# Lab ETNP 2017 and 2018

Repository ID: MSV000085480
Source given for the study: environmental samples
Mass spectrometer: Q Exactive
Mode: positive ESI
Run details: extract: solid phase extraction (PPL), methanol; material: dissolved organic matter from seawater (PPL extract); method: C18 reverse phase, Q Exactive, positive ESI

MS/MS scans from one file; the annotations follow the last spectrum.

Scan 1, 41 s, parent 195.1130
84.9597 1
100.0244 1
109.9585 1
118.8803 3
135.0918 1 C8H11N2+ (C2H4O2 lost)
136.0755 1 C8H10NO+ (C2H5NO lost)
140.0025 1
149.0086 1
150.0916 1 C9H12NO+ (CH3NO lost)
150.1272 1
153.1023 5 C8H13N2O+ (C2H2O lost)
154.0865 2 C8H12NO2+ (C2H3N lost)
163.0865 1 C9H11N2O+ (CH4O lost)
172.9422 1
177.1021 18 C10H13N2O+ (H2O lost)
195.1124 100 C10H15N2O2+ (precursor)
Scan 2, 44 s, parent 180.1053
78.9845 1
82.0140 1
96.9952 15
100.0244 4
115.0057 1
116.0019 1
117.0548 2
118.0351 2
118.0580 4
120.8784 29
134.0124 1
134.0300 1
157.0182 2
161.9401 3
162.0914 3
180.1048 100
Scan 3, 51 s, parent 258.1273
126.0662 4 C5H8N3O+
140.0403 14 C6H8N2S+•
155.0638 100 C7H11N2S+
214.1373 24 C10H20N3S+ (CO2 lost)
258.1272 8 C11H20N3O2S+ (precursor)
Scan 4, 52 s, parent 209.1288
81.0446 2 C4H5N2+
84.0807 4 C5H10N+
93.0694 1
94.0648 1
96.0804 1 C6H10N+
107.0852 1
108.0804 3 C7H10N+
110.0598 2 C6H8NO+ (C5H9NO lost)
110.0710 1
110.0964 1
120.0809 1 C8H10N+ (C3H7NO2 lost)
122.0707 4
122.0961 4 C8H12N+ (C3H5NO2 lost)
123.0798 1
124.0755 1
126.1022 2
131.0855 1
136.0754 2 C8H10NO+ (C3H7NO lost)
138.0908 4 C8H12NO+ (C3H5NO lost)
146.0956 2 C10H12N+ (CH5NO2 lost)
147.0907 1
148.1121 23 C10H14N+ (CH3NO2 lost)
149.0702 1
150.0906 2 C9H12NO+ (C2H5NO lost)
150.1015 1
150.1271 1
163.0858 2 C9H11N2O+ (C2H6O lost)
163.1222 1
164.1071 12 C10H14NO+ (CH3NO lost)
174.0910 4 C11H12NO+ (H2O + NH3 lost)
180.1026 1
191.0811 6
191.1179 33 C11H15N2O+ (H2O lost)
192.0772 1
192.1009 5
209.1276 100 C11H17N2O2+ (precursor)
Scan 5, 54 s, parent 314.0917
97.0285 58 C5H5O2+
136.0619 100 C5H6N5+ protonated adenine
143.0163 7 C6H7O2S+
164.0567 6 C6H6N5O+
178.0725 4 C7H8N5O+
179.0372 3
296.0807 7
314.0914 16 C11H16N5O4S+ (precursor)
Scan 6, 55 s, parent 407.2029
83.0492 2
87.0443 4
96.0445 4
112.0757 4
113.0598 7 C6H9O2+
114.0551 5 C5H8NO2+
130.0862 10 C6H12NO2+
138.0551 2
148.0970 10 C6H14NO3+
172.0970 12 C8H14NO3+
208.0968 7 C11H14NO3+
214.1074 6 C10H16NO4+
225.1234 5 C11H17N2O3+
226.1077 5 C11H16NO4+
242.1030 5 C11H16NO5+
243.1343 2
244.1180 14 C11H18NO5+
261.1442 3
262.1288 3
353.1711 10 C17H25N2O6+ (3 H2O lost)
371.1802 5 C17H27N2O7+ (2 H2O lost)
389.1922 100 C17H29N2O8+ (H2O lost)
Scan 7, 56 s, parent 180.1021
84.0810 1 C5H10N+ (C5H4O2 lost)
86.0965 1
96.9951 2
120.0807 2 C8H10N+ (C2H4O2 lost)
120.8784 1
121.0888 5
122.0602 1 C7H8NO+ (C3H6O lost)
123.0632 3
124.0512 1
130.0864 1 C6H12NO2+ (C4H2 lost)
134.0962 1 C9H12N+ (CH2O2 lost)
135.1006 1
144.0811 2 C10H10N+ (2 H2O lost)
147.1128 1
162.0913 14 C10H12NO+ (H2O lost)
163.0498 1
163.0617 1
163.0949 2
167.0816 2
180.1022 100 C10H14NO2+ (precursor)
Scan 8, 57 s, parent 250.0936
148.0618 16 C6H6N5+
186.0774 5 C9H8N5+ (CH2O2 + H2O lost)
204.0878 6 C9H10N5O+ (CH2O2 lost)
214.0725 2
232.0830 100 C10H10N5O2+ (H2O lost)
250.0923 45 C10H12N5O3+ (precursor)

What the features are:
1 (195.1130): C10H15N2O2+; most likely C10H14N2O2 as [M+H]+. No structure assigned.
Chance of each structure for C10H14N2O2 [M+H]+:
- 0.10 CC(=O)Nc1c(C)cnc(CO)c1C (in silico)
- 0.03 CC(=O)Nc1c(C)cc(C)c(N)c1O (in silico)
- 0.87 none of these
2 (180.1053): No confident match or formula.
3 (258.1273): Formula only (level 4): C11H19N3O2S, [M+H]+.
4 (209.1288): Ion formula C11H17N2O2+; adduct and structure open.
5 (314.0917): [M+H]+, C11H15N5O4S, OC1C(O)C(CS(C)=O)OC1n1cnc2c(N)ncnc21, 5'-Deoxy-5'-(methylsulfinyl)adenosine [level 2]. Class: Nucleosides, nucleotides, and analogues / 5'-deoxyribonucleosides.
6 (407.2029): Ion formula probably C17H31N2O9+.
7 (180.1021): C10H14NO2+; most likely C10H13NO2 as [M+H]+. No structure assigned.
Chance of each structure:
- 0.11 Sulcatin, Cc1cc[n+](C)cc1CCC(=O)O as [M]+
- 0.05 8-hydroxy-5-methyl-5,6,7,8-tetrahydro-1H-quinolin-4-one, CC1CCC(O)c2[nH]ccc(=O)c21 as [M+H]+
- 0.84 none of these
8 (250.0936): C10H12N5O3+; most likely C10H11N5O3 as [M+H]+. No structure assigned.
Chance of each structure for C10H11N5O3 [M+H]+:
- 0.08 O=C(O)C(=CCNc1ncnc2nc[nH]c12)CO (in silico)
- 0.06 8,5'-Cyclo-2'-deoxyadenosine, Nc1ncnc2c1nc1n2C2CC(O)C(O2)C1O
- 0.86 none of these
